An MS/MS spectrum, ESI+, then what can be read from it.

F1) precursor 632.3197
129.0792 6
175.0886 6 C7H12FN2O2+
202.0287 100
203.0304 6
347.2228 21
348.2299 12
373.2400 23
374.2438 9
435.2431 9
460.2390 10 C28H31FN3O2+
526.2913 85
527.2910 28 C28H38FN5O4+•
528.3017 6
552.3067 89 C30H37F3N7+ (CH4O4 lost)
553.3084 31
554.3139 7
614.3076 32 C31H39F3N7O3+ (H2O lost)
615.3123 11
616.3087 5
629.3742 9
630.3438 6
632.3171 87 C31H41F3N7O4+ precursor
-> Level 4: C31H40F3N7O4 | [M+H]+. It comes off at 4.7 min.

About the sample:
Study organism: Skin microbe isolates
Acquired on: impact HD
Sample: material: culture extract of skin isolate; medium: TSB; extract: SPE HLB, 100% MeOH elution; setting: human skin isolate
Title: Human Skin Microbiome Isolates
Tags: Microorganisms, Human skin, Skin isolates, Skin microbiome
